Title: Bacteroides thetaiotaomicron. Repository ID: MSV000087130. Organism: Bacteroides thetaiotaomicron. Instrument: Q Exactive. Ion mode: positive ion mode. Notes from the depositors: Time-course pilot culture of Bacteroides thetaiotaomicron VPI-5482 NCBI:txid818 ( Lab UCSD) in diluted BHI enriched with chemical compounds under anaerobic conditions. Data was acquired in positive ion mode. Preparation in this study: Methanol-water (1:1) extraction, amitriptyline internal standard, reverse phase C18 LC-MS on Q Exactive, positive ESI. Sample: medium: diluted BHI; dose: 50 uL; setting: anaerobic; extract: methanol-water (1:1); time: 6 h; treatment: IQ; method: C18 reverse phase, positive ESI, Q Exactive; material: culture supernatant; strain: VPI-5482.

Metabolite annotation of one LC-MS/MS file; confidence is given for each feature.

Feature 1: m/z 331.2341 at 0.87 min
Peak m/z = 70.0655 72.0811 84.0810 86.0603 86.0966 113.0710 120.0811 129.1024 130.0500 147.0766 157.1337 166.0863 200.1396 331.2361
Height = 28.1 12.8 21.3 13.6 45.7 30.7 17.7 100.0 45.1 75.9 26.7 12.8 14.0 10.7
ann = [C4H8N+] [C4H10N+] [C5H10N+] [C4H8NO+] [C5H12N+] [C5H9N2O+] [C8H10N+] [C6H13N2O+] [C5H8NO3+] [C5H11N2O3+ loss of C10H20N2O] [C8H17N2O+ loss of C7H14N2O3] [C9H12NO2+ loss of C6H19N3O2] [C9H18N3O2+ loss of C6H13NO2] [C15H31N4O4+ (precursor)]
C15H31N4O4+; most likely C15H30N4O4 as [M+H]+. No structure assigned. (p = 0.93)

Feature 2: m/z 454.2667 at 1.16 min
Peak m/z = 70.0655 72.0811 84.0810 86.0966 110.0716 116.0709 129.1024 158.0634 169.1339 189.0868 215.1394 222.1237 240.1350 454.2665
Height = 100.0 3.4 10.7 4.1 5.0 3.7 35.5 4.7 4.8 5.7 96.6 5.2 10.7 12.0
ann = [C4H8N+] - [C5H10N+] [C5H12N+] [C5H8N3+] - [C6H13N2O+] - [C9H17N2O+] [C7H13N2O4+] [C10H19N2O3+] [C11H16N3O2+] [C11H18N3O3+] [C21H36N5O6+ (precursor)]
C21H36N5O6+; most likely C21H35N5O6 as [M+H]+. No structure assigned. (p = 0.97).
Structure candidates for C21H35N5O6 [M+H]+, most likely first: CC(C)C(NC(=O)C1CCCN1C(=O)C(CCCCN)NC(=O)C1CCC(=O)N1)C(=O)O (in silico), p=0.21 | none of these, p=0.79

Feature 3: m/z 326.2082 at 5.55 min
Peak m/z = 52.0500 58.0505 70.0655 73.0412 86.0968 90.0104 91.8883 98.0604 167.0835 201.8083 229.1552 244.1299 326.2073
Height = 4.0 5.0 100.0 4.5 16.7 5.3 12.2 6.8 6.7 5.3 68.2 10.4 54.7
ann = - - [C4H8N+] - [C5H12N+] - - [C5H8NO+] - - [C11H21N2O3+ loss of C5H7NO] [C10H18N3O4+ loss of C6H10] [C16H28N3O4+ (precursor)]
C16H28N3O4+; most likely C16H27N3O4 as [M+H]+. No structure assigned. (p = 0.94).
Structure candidates for C16H27N3O4 [M+H]+, most likely first: Pro-Ile-Pro, CCC(C)C(NC(=O)C1CCCN1)C(=O)N1CCCC1C(=O)O, p=0.15 | Ile-Pro-Pro, CCC(C)C(N)C(=O)N1CCCC1C(=O)N1CCCC1C(=O)O, p=0.08 | Pro-Leu-Pro, CC(C)CC(NC(=O)C1CCCN1)C(=O)N1CCCC1C(=O)O, p=0.07 | none of these, p=0.70

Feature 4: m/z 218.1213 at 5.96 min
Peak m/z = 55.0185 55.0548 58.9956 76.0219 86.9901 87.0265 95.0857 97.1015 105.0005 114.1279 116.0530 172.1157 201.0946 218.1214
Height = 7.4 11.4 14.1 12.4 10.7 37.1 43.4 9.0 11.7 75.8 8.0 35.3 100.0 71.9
ann = [C3H3O+ loss of C7H17NOS] [C4H7+ loss of C6H13NO2S] [C2H3S+ loss of C8H17NO2] [C2H6NS+ loss of C8H14O2] [C3H3OS+ loss of C7H17NO] [C4H7S+ loss of C6H13NO2] [C7H11+ loss of C3H9NO2S] [C7H13+ loss of C3H7NO2S] [C3H5O2S+ loss of C7H15N] [C7H16N+ loss of C3H4O2S] [C5H10NS+ loss of C5H10O2] [C9H18NS+ loss of CH2O2] [C10H17O2S+ loss of NH3] [C10H20NO2S+ (precursor)]
C10H20NO2S+; most likely C10H19NO2S as [M+H]+. No structure assigned. (p = 1.00).
Structure candidates for C10H19NO2S [M+H]+, most likely first: 2-hexyl-1,3-thiazolidine-4-carboxylic acid, CCCCCCC1NC(C(=O)O)CS1, p=0.38 | none of these, p=0.62
